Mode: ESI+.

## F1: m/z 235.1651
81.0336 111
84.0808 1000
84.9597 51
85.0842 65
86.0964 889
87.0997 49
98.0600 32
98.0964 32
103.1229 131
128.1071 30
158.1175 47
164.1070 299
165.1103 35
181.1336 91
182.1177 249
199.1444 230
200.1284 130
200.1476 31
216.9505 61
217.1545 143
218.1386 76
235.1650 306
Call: Composition C10H23N2O4+; not identified further. It comes off at 13 s.
Annotated peaks: 81.0336 C5H5O+; 84.0808 C5H10N+; 86.0964 C5H12N+; 103.1229 C5H15N2+; 158.1175 C8H16NO2+ (loss of C2H7NO2); 164.1070 C10H14NO+ (loss of H9NO3); 181.1336 C10H17N2O+ (loss of 3 H2O); 182.1177 C10H16NO2+ (loss of 2 H2O + NH3); 199.1444 C10H19N2O2+ (loss of 2 H2O); 200.1284 C10H18NO3+ (loss of H2O + NH3); 217.1545 C10H21N2O3+ (loss of H2O); 218.1386 C10H20NO4+ (loss of NH3); 235.1650 precursor

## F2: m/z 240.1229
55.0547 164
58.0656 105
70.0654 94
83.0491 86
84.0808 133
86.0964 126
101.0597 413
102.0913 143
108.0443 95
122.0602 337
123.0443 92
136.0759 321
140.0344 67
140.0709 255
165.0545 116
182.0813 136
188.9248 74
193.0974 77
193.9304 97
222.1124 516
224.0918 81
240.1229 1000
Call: Composition C12H18NO4+; not identified further. It comes off at 28 s.
Annotated peaks: 55.0547 C4H7+; 58.0656 C3H8N+; 70.0654 C4H8N+; 83.0491 C5H7O+; 84.0808 C5H10N+; 86.0964 C5H12N+; 101.0597 C5H9O2+; 102.0913 C5H12NO+; 108.0443 C6H6NO+; 122.0602 C7H8NO+; 123.0443 C7H7O2+; 136.0759 C8H10NO+; 140.0344 C6H6NO3+; 140.0709 C7H10NO2+; 165.0545 C9H9O3+ (loss of C3H9NO); 182.0813 C9H12NO3+ (loss of C3H6O); 222.1124 C12H16NO3+ (loss of H2O); 224.0918 C11H14NO4+ (loss of CH4); 240.1229 precursor

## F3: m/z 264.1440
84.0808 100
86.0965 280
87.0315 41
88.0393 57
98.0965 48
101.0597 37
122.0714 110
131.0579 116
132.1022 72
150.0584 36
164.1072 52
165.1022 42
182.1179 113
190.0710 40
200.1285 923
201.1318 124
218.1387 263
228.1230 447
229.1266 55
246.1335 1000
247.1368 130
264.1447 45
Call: Ion C11H22NO6+, likely [M+H]+ of C11H21NO6; structure open. Likely class: Carboxylic acids and derivatives. It comes off at 24 s.
Annotated peaks: 84.0808 C5H10N+; 86.0965 C5H12N+; 88.0393 C3H6NO2+; 98.0965 C6H12N+; 132.1022 C6H14NO2+; 164.1072 C10H14NO+; 182.1179 C10H16NO2+ (loss of CH6O4); 190.0710 C7H12NO5+ (loss of C4H10O); 200.1285 C10H18NO3+ (loss of CH2O2 + H2O); 218.1387 C10H20NO4+ (loss of CH2O2); 228.1230 C11H18NO4+ (loss of 2 H2O); 246.1335 C11H20NO5+ (loss of H2O); 264.1447 precursor
Candidates for C11H21NO6 [M+H]+, with the chance of each: 19% CC(C)CC(NCC(=O)C(O)C(O)CO)C(=O)O; 6% CC(C)CC(NCC1(O)OCC(O)C1O)C(=O)O (in silico); 75% not listed

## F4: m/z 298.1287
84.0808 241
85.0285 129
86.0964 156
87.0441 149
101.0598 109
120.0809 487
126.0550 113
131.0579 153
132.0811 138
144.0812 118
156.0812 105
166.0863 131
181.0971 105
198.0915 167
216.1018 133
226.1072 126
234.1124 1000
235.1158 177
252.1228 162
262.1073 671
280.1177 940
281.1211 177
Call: Ion C14H20NO6+, likely [M+H]+ of C14H19NO6; structure open. It comes off at 34 s.
Annotated peaks: 84.0808 C5H10N+; 85.0285 C4H5O2+; 86.0964 C5H12N+; 87.0441 C4H7O2+; 101.0598 C5H9O2+; 120.0809 C8H10N+; 126.0550 C6H8NO2+; 132.0811 C9H10N+; 144.0812 C10H10N+; 156.0812 C11H10N+; 166.0863 C9H12NO2+; 198.0915 C13H12NO+; 216.1018 C13H14NO2+ (loss of CH6O4); 226.1072 C11H16NO4+ (loss of C3H4O2); 234.1124 C13H16NO3+ (loss of CH2O2 + H2O); 252.1228 C13H18NO4+ (loss of CH2O2); 262.1073 C14H16NO4+ (loss of 2 H2O); 280.1177 C14H18NO5+ (loss of H2O)
Candidates for C14H19NO6 [M+H]+, with the chance of each: 24% O=C(O)C(Cc1ccccc1)NCC1(O)OCC(O)C1O; 19% O=C(O)C(Cc1ccccc1)NCC(=O)C(O)C(O)CO; 57% not listed

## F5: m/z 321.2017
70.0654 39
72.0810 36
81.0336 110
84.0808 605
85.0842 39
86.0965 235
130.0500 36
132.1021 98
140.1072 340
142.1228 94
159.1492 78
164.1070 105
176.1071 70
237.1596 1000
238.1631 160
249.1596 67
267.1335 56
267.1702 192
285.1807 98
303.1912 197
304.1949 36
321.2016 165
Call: Ion C14H29N2O6+, likely [M+H]+ of C14H28N2O6; structure open. It comes off at 21 s.
Annotated peaks: 81.0336 C5H5O+; 84.0808 C5H10N+; 86.0965 C5H12N+; 132.1021 C6H14NO2+; 140.1072 C8H14NO+; 142.1228 C8H16NO+; 159.1492 C8H19N2O+; 164.1070 C10H14NO+; 176.1071 C11H14NO+; 237.1596 C13H21N2O2+ (loss of CH8O4); 249.1596 C14H21N2O2+ (loss of H8O4); 267.1702 C14H23N2O3+ (loss of 3 H2O); 285.1807 C14H25N2O4+ (loss of 2 H2O); 303.1912 C14H27N2O5+ (loss of H2O); 321.2016 precursor
Candidates for C14H28N2O6 [M+H]+, with the chance of each: 20% CCC(=O)NCCCCCNCC(=O)C(O)C(O)C(O)CO (in silico); 80% not listed

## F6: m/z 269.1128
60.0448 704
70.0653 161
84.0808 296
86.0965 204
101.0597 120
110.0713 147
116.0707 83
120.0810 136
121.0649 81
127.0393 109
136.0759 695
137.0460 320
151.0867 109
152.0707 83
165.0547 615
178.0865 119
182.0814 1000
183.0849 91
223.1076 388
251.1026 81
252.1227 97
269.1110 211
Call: Formula C12H16N2O5, ion [M+H]+. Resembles Ser-Tyr (NC(CO)C(=O)NC(Cc1ccc(O)cc1)C(=O)O) but not peak for peak; possibly an isomer. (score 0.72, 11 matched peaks). It comes off at 26 s.
Annotated peaks: 60.0448 C2H6NO+; 136.0759 C8H10NO+; 165.0547 C9H9O3+; 178.0865 C10H12NO2+ (loss of C2H5NO3); 182.0814 C9H12NO3+ (loss of C3H5NO2); 223.1076 C11H15N2O3+ (loss of CH2O2); 251.1026 C12H15N2O4+ (loss of H2O); 269.1110 precursor

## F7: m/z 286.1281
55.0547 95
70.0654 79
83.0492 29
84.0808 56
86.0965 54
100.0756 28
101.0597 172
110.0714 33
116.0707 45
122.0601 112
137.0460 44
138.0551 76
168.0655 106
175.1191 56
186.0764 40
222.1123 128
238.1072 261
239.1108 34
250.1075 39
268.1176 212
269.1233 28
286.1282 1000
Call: Level 4: C13H19NO6 | [M+H]+. It comes off at 19 s.
Annotated peaks: 55.0547 C4H7+; 70.0654 C4H8N+; 83.0492 C5H7O+; 84.0808 C5H10N+; 86.0965 C5H12N+; 100.0756 C5H10NO+; 101.0597 C5H9O2+; 116.0707 C5H10NO2+; 122.0601 C7H8NO+; 138.0551 C7H8NO2+; 168.0655 C8H10NO3+; 186.0764 C8H12NO4+; 222.1123 C12H16NO3+ (loss of CH2O2 + H2O); 238.1072 C12H16NO4+ (loss of CH4O2); 250.1075 C13H16NO4+ (loss of 2 H2O); 268.1176 C13H18NO5+ (loss of H2O); 286.1282 precursor

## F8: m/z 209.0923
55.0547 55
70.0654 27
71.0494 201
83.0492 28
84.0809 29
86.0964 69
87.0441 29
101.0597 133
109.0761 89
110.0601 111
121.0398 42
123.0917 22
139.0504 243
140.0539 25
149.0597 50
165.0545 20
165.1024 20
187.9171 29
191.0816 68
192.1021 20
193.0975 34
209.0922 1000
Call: Ion C10H13N2O3+, likely [M+H]+ of C10H12N2O3; structure open. It comes off at 25 s.
Annotated peaks: 55.0547 C4H7+; 70.0654 C4H8N+; 71.0494 C4H7O+; 83.0492 C5H7O+; 84.0809 C5H10N+; 87.0441 C4H7O2+; 101.0597 C5H9O2+; 109.0761 C6H9N2+; 110.0601 C6H8NO+ (loss of C4H5NO2); 121.0398 C6H5N2O+ (loss of C4H8O2); 123.0917 C7H11N2+ (loss of C3H2O3); 139.0504 C6H7N2O2+ (loss of C4H6O); 149.0597 C9H9O2+ (loss of CH4N2O); 165.0545 C9H9O3+ (loss of CH4N2); 165.1024 C9H13N2O+ (loss of CO2); 191.0816 C10H11N2O2+ (loss of H2O); 209.0922 precursor
Candidates for C10H12N2O3 [M+H]+, with the chance of each: 35% 2-(butanoylamino)pyridine-3-carboxylic acid, CCCC(=O)Nc1ncccc1C(=O)O; 3% O=C(C=Cc1c[nH]cn1)OCC=CCO (in silico); 62% not listed

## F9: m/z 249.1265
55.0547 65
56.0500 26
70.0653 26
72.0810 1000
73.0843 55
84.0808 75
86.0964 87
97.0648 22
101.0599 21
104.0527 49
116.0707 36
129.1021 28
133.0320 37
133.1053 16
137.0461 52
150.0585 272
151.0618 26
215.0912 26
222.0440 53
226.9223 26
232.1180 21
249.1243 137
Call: Level 2: C10H20N2O3S | [M+H]+ | C(=O)(NC(CCSC)C(=O)O)C(N)C(C)C. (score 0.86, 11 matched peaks). It comes off at 33 s.
Annotated peaks: 55.0547 C4H7+; 56.0500 C3H6N+; 70.0653 C4H8N+; 72.0810 C4H10N+ valine immonium; 84.0808 C5H10N+; 86.0964 C5H12N+; 104.0527 C4H10NS+; 133.0320 C5H9O2S+ (*C(CCSC)C(=O)O); 150.0585 C5H12NO2S+ (*NC(CCSC)C(=O)O); 249.1243 precursor

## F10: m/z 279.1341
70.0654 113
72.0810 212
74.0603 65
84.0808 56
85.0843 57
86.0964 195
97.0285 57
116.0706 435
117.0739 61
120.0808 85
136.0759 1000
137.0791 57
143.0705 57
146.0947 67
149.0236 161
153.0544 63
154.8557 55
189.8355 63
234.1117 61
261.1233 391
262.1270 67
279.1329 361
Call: Ion C14H19N2O4+, likely [M+H]+ of C14H18N2O4; structure open. It comes off at 42 s.
Annotated peaks: 70.0654 C4H8N+; 72.0810 C4H10N+; 74.0603 C3H8NO+; 84.0808 C5H10N+; 86.0964 C5H12N+; 97.0285 C5H5O2+; 116.0706 C5H10NO2+; 120.0808 C8H10N+; 136.0759 C8H10NO+; 143.0705 C7H11O3+; 149.0236 C8H5O3+; 153.0544 C8H9O3+; 234.1117 C13H16NO3+ (loss of CH3NO); 261.1233 C14H17N2O3+ (loss of H2O); 279.1329 precursor
Candidates for C14H18N2O4 [M+H]+, with the chance of each: 30% tyrosyl-proline, NC(Cc1ccc(O)cc1)C(=O)N1CCCC1C(=O)O; 70% not listed

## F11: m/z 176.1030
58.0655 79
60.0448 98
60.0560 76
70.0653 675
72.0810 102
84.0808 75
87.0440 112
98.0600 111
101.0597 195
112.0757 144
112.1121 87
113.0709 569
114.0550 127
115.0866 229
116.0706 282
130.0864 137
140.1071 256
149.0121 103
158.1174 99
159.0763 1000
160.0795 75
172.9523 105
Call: Tentative: Citrulline (C6H13N3O3, [M+H]+), NC(=O)NCCCC(N)C(=O)O, or a close isomer. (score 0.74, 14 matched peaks). It comes off at 17 s.
Annotated peaks: 70.0653 C4H8N+; 113.0709 C5H9N2O+ (loss of CH5NO2); 114.0550 C5H8NO2+ (loss of CH6N2O); 115.0866 C5H11N2O+ (loss of CH3NO2); 116.0706 C5H10NO2+ (loss of CH4N2O); 159.0763 C6H11N2O3+ (loss of NH3)

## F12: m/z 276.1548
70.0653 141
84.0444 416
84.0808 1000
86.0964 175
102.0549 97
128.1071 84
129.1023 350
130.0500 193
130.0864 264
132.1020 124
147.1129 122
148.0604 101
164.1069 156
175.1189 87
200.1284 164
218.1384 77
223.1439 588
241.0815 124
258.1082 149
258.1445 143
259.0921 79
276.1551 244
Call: Ion C11H22N3O5+, likely [M+H]+ of C11H21N3O5; structure open. Likely class: Carboxylic acids and derivatives. It comes off at 15 s.
Annotated peaks: 70.0653 C4H8N+; 84.0444 C4H6NO+; 84.0808 C5H10N+; 86.0964 C5H12N+; 102.0549 C4H8NO2+; 128.1071 C7H14NO+; 129.1023 C6H13N2O+; 130.0500 C5H8NO3+; 130.0864 C6H12NO2+; 132.1020 C6H14NO2+; 147.1129 C6H15N2O2+; 148.0604 C5H10NO4+; 164.1069 C10H14NO+; 200.1284 C10H18NO3+ (loss of CH4N2O2); 218.1384 C10H20NO4+ (loss of CH2N2O); 258.1445 C11H20N3O4+ (loss of H2O); 276.1551 precursor
Candidates for C11H21N3O5 [M+H]+, with the chance of each: 11% lysylglutamic acid, NCCCCC(N)C(=O)NC(CCC(=O)O)C(=O)O; 7% gamma-Glutamyllysine, NCCCCC(NC(=O)CCC(N)C(=O)O)C(=O)O; 4% H-Glu-Lys-OH, NCCCCC(NC(=O)C(N)CCC(=O)O)C(=O)O; 78% not listed

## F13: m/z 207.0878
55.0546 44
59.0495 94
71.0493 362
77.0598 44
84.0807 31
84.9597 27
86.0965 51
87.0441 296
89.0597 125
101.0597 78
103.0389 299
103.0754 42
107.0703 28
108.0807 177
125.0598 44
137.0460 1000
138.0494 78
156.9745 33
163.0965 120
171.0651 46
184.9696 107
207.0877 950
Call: Ion C9H11N4O2+, likely [M+H]+ of C9H10N4O2; structure open. It comes off at 34 s.
Annotated peaks: 55.0546 C4H7+; 59.0495 C3H7O+; 71.0493 C4H7O+; 87.0441 C4H7O2+; 101.0597 C5H9O2+; 108.0807 C7H10N+ (loss of C2HN3O2); 125.0598 C7H9O2+ (loss of C2H2N4); 137.0460 C5H5N4O+ (loss of C4H6O); 207.0877 precursor

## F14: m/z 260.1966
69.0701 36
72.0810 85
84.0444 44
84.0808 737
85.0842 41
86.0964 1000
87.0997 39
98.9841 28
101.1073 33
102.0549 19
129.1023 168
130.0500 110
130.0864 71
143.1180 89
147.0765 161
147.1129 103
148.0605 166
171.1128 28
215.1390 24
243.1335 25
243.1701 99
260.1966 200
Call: Ion C12H26N3O3+, likely [M+H]+ of C12H25N3O3; structure open. It comes off at 21 s.
Annotated peaks: 72.0810 C4H10N+; 84.0444 C4H6NO+; 84.0808 C5H10N+; 86.0964 C5H12N+; 129.1023 C6H13N2O+; 130.0500 C5H8NO3+; 130.0864 C6H12NO2+; 143.1180 C7H15N2O+; 147.0765 C5H11N2O3+; 147.1129 C6H15N2O2+; 243.1701 C12H23N2O3+ (loss of NH3); 260.1966 precursor
Candidates for C12H25N3O3 [M+H]+, with the chance of each: 17% isoleucyl-lysine, CCC(C)C(N)C(=O)NC(CCCCN)C(=O)O; 10% leucyllysine, CC(C)CC(N)C(=O)NC(CCCCN)C(=O)O; 4% H-Lys-Leu-OH, CC(C)CC(NC(=O)C(N)CCCCN)C(=O)O; 4% Lysyl-Isoleucine, CCC(C)C(NC(=O)C(N)CCCCN)C(=O)O; 65% not listed

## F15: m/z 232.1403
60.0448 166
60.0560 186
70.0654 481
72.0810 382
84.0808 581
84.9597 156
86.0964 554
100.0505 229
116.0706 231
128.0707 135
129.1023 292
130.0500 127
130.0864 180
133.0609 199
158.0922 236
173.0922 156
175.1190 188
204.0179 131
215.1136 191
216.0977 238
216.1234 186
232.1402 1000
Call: Ion C8H18N5O3+, likely [M+H]+ of C8H17N5O3; structure open. Likely class: Carboxylic acids and derivatives. It comes off at 14 s.
Annotated peaks: 60.0448 C2H6NO+; 70.0654 C4H8N+; 72.0810 C4H10N+; 84.0808 C5H10N+; 86.0964 C5H12N+; 100.0505 C3H6N3O+; 116.0706 C5H10NO2+; 128.0707 C6H10NO2+; 129.1023 C6H13N2O+; 130.0500 C5H8NO3+; 130.0864 C6H12NO2+; 133.0609 C4H9N2O3+ (loss of C4H9N3); 158.0922 C6H12N3O2+ (loss of C2H6N2O); 173.0922 C7H13N2O3+ (loss of CH5N3); 175.1190 C6H15N4O2+ (loss of C2H3NO); 215.1136 C8H15N4O3+ (loss of NH3); 232.1402 precursor
Candidates for C8H17N5O3 [M+H]+, with the chance of each: 33% Gly-Arg, N=C(N)NCCCC(NC(=O)CN)C(=O)O; 7% Arginylglycine, N=C(N)NCCCC(N)C(=O)NCC(=O)O; 60% not listed

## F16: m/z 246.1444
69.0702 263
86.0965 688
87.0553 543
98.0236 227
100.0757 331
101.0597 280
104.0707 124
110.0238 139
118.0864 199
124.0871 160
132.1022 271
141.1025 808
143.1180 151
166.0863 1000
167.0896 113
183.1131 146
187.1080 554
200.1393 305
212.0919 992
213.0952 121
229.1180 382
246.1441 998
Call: Ion C10H20N3O4+, likely [M+H]+ of C10H19N3O4; structure open. Likely class: Carboxylic acids and derivatives. It comes off at 32 s.
Annotated peaks: 69.0702 C5H9+; 86.0965 C5H12N+; 87.0553 C3H7N2O+; 98.0236 C4H4NO2+; 100.0757 C5H10NO+; 101.0597 C5H9O2+; 104.0707 C4H10NO2+; 110.0238 C5H4NO2+; 118.0864 C5H12NO2+; 124.0871 C6H10N3+; 132.1022 C6H14NO2+; 141.1025 C7H13N2O+; 143.1180 C7H15N2O+; 166.0863 C9H12NO2+ (loss of CH8N2O2); 183.1131 C9H15N2O2+ (loss of CH5NO2); 187.1080 C8H15N2O3+ (loss of C2H5NO); 200.1393 C9H18N3O2+ (loss of CH2O2); 229.1180 C10H17N2O4+ (loss of NH3); 246.1441 precursor
Candidates for C10H19N3O4 [M+H]+, with the chance of each: 18% Asparaginyl-Isoleucine, CCC(C)C(NC(=O)C(N)CC(N)=O)C(=O)O; 4% Asn-Leu, CC(C)CC(NC(=O)C(N)CC(N)=O)C(=O)O; 78% not listed

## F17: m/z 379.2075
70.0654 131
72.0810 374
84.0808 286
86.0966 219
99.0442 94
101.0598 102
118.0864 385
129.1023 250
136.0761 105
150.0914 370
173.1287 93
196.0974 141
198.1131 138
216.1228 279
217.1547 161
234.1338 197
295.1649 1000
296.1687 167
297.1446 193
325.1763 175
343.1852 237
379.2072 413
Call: Ion C16H31N2O8+, likely [M+H]+ of C16H30N2O8; structure open. Likely class: Carboxylic acids and derivatives. It comes off at 28 s.
Annotated peaks: 70.0654 C4H8N+; 72.0810 C4H10N+; 84.0808 C5H10N+; 86.0966 C5H12N+; 99.0442 C5H7O2+; 101.0598 C5H9O2+; 118.0864 C5H12NO2+; 129.1023 C6H13N2O+; 136.0761 C8H10NO+; 150.0914 C9H12NO+; 173.1287 C8H17N2O2+; 196.0974 C10H14NO3+; 198.1131 C10H16NO3+; 216.1228 C10H18NO4+; 217.1547 C10H21N2O3+; 234.1338 C10H20NO5+; 295.1649 C15H23N2O4+ (loss of CH8O4); 297.1446 C14H21N2O5+ (loss of C2H10O3); 325.1763 C16H25N2O5+ (loss of 3 H2O); 379.2072 precursor
Candidates for C16H30N2O8 [M+H]+, with the chance of each: 11% CC(C)C(NC(=O)C(NCC(=O)C(O)C(O)C(O)CO)C(C)C)C(=O)O (in silico); 89% not listed

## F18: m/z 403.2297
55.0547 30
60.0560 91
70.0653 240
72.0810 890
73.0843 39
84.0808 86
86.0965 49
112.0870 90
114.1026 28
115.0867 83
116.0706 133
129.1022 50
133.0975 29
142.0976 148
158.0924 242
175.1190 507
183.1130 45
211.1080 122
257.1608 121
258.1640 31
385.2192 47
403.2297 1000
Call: Ion C16H31N6O6+, likely [M+H]+ of C16H30N6O6; structure open. It comes off at 26 s.
Annotated peaks: 70.0653 C4H8N+; 72.0810 C4H10N+; 84.0808 C5H10N+; 86.0965 C5H12N+; 112.0870 C5H10N3+; 115.0867 C5H11N2O+; 116.0706 C5H10NO2+; 129.1022 C6H13N2O+; 142.0976 C6H12N3O+; 158.0924 C6H12N3O2+; 175.1190 C6H15N4O2+; 183.1130 C9H15N2O2+; 211.1080 C10H15N2O3+; 257.1608 C11H21N4O3+; 385.2192 C16H29N6O5+ (loss of H2O); 403.2297 precursor

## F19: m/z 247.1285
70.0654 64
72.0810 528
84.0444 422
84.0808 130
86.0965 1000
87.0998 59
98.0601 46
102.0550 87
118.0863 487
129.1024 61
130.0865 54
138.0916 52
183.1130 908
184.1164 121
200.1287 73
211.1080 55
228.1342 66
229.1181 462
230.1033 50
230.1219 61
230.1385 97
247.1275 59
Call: Ion C10H19N2O5+, likely [M+H]+ of C10H18N2O5; structure open. Likely class: Carboxylic acids and derivatives. It comes off at 23 s.
Annotated peaks: 70.0654 C4H8N+; 72.0810 C4H10N+; 84.0444 C4H6NO+; 84.0808 C5H10N+; 86.0965 C5H12N+; 98.0601 C5H8NO+; 102.0550 C4H8NO2+; 118.0863 C5H12NO2+; 129.1024 C6H13N2O+; 130.0865 C6H12NO2+; 138.0916 C8H12NO+; 183.1130 C9H15N2O2+ (loss of CH2O2 + H2O); 211.1080 C10H15N2O3+ (loss of 2 H2O); 229.1181 C10H17N2O4+ (loss of H2O); 230.1033 C10H16NO5+ (loss of NH3); 247.1275 precursor
Candidates for C10H18N2O5 [M+H]+, with the chance of each: 49% H-glu-val-oh, CC(C)C(NC(=O)C(N)CCC(=O)O)C(=O)O; 9% gamma-glutamylvaline, CC(C)C(NC(=O)CCC(N)C(=O)O)C(=O)O; 42% not listed

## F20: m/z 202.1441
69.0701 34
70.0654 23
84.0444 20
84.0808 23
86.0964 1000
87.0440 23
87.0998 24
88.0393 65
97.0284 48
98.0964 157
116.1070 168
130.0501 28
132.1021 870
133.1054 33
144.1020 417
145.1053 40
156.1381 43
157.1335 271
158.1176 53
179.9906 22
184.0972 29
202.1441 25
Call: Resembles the [M+H]+ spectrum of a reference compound (CCC(=O)NC(CC(C)C)C(=O)O, m/z 188.1281); the precursor differs by +CH2. Formula C10H19NO3, [M+H]+. The scaffold is a hypothesis. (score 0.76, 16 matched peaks). It comes off at 30 s.
Annotated peaks: 84.0444 C4H6NO+; 84.0808 C5H10N+; 86.0964 C5H12N+; 88.0393 C3H6NO2+; 98.0964 C6H12N+; 116.1070 C6H14NO+ (loss of C4H6O2); 130.0501 C5H8NO3+ (loss of C5H12); 132.1021 C6H14NO2+ (loss of C4H6O); 144.1020 C7H14NO2+ (loss of C3H6O); 156.1381 C9H18NO+ (loss of CH2O2); 158.1176 C8H16NO2+ (loss of C2H4O); 202.1441 precursor

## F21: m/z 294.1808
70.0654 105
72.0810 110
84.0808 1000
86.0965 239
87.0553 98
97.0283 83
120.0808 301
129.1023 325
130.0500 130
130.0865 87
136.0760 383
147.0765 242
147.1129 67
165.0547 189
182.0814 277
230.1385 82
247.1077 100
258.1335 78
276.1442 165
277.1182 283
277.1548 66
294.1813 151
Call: Composition C15H24N3O3+; not identified further. It comes off at 28 s.
Annotated peaks: 70.0654 C4H8N+; 72.0810 C4H10N+; 84.0808 C5H10N+; 86.0965 C5H12N+; 87.0553 C3H7N2O+; 97.0283 C5H5O2+; 120.0808 C8H10N+; 129.1023 C6H13N2O+; 130.0500 C5H8NO3+; 130.0865 C6H12NO2+; 136.0760 C8H10NO+; 147.0765 C5H11N2O3+; 147.1129 C6H15N2O2+; 165.0547 C9H9O3+; 182.0814 C9H12NO3+; 277.1548 C15H21N2O3+ (loss of NH3); 294.1813 precursor

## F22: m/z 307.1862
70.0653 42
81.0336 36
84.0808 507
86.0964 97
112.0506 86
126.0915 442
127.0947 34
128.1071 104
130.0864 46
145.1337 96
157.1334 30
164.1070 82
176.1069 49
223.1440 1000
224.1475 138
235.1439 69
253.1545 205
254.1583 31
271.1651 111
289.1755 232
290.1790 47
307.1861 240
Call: Ion C13H27N2O6+, likely [M+H]+ of C13H26N2O6; structure open. It comes off at 18 s.
Annotated peaks: 70.0653 C4H8N+; 84.0808 C5H10N+; 86.0964 C5H12N+; 126.0915 C7H12NO+; 128.1071 C7H14NO+; 130.0864 C6H12NO2+; 145.1337 C7H17N2O+; 164.1070 C10H14NO+; 176.1069 C11H14NO+; 223.1440 C12H19N2O2+ (loss of CH8O4); 235.1439 C13H19N2O2+ (loss of H8O4); 253.1545 C13H21N2O3+ (loss of 3 H2O); 271.1651 C13H23N2O4+ (loss of 2 H2O); 289.1755 C13H25N2O5+ (loss of H2O); 307.1861 precursor
Candidates for C13H26N2O6 [M+H]+, with the chance of each: 18% CC(=O)NCCCCCNCC(=O)C(O)C(O)C(O)CO (in silico); 3% CC(=O)NCCCCCNCC1(O)OC(CO)C(O)C1O (in silico); 79% not listed

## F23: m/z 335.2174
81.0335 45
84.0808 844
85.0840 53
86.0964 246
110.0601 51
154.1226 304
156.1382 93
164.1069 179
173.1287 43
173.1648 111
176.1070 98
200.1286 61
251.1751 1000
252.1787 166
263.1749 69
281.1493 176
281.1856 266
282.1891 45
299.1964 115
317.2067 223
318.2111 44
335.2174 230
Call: Ion C15H31N2O6+, likely [M+H]+ of C15H30N2O6; structure open. It comes off at 27 s.
Annotated peaks: 81.0335 C5H5O+; 84.0808 C5H10N+; 86.0964 C5H12N+; 110.0601 C6H8NO+; 154.1226 C9H16NO+; 156.1382 C9H18NO+; 164.1069 C10H14NO+; 173.1287 C8H17N2O2+; 173.1648 C9H21N2O+; 176.1070 C11H14NO+; 200.1286 C10H18NO3+; 251.1751 C14H23N2O2+ (loss of CH8O4); 263.1749 C15H23N2O2+ (loss of H8O4); 281.1856 C15H25N2O3+ (loss of 3 H2O); 299.1964 C15H27N2O4+ (loss of 2 H2O); 317.2067 C15H29N2O5+ (loss of H2O); 335.2174 precursor
Candidates for C15H30N2O6 [M+H]+, with the chance of each: 11% CCCC(=O)NCCCCCNCC(=O)C(O)C(O)C(O)CO (in silico); 89% not listed

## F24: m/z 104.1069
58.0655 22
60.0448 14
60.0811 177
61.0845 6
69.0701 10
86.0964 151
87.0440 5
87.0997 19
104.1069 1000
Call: Composition C5H14NO+; not identified further. It comes off at 15 s.
Annotated peaks: 58.0655 C3H8N+ (loss of C2H6O); 60.0448 C2H6NO+ (loss of C3H8); 60.0811 C3H10N+ (loss of C2H4O); 69.0701 C5H9+ (loss of H2O + NH3); 86.0964 C5H12N+ (loss of H2O); 104.1069 precursor

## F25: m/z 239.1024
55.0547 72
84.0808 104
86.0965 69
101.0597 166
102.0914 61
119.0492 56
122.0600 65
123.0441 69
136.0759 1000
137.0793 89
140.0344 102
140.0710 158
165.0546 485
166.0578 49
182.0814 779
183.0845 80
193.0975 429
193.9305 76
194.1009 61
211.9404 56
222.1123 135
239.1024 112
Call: C11H14N2O4, [M+H]+: Gly-Tyr or an isomer (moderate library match). NCC(=O)NC(Cc1ccc(O)cc1)C(=O)O. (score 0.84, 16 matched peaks). It comes off at 26 s.
Annotated peaks: 84.0808 C5H10N+; 86.0965 C5H12N+; 119.0492 C8H7O+; 123.0441 C7H7O2+; 136.0759 C8H10NO+; 140.0344 C6H6NO3+ (loss of C5H9NO); 140.0710 C7H10NO2+ (loss of C4H5NO2); 165.0546 C9H9O3+ (loss of C2H6N2O); 182.0814 C9H12NO3+ (loss of C2H3NO); 193.0975 C10H13N2O2+ (loss of CH2O2); 239.1024 precursor

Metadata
Organism or sample type: Homo sapiens
MS platform: Q Exactive
Clinical group: schizophrenia
Method: positive mode, Q Exactive
Material: stool
Study: Schizophrenia and aging study
Accession: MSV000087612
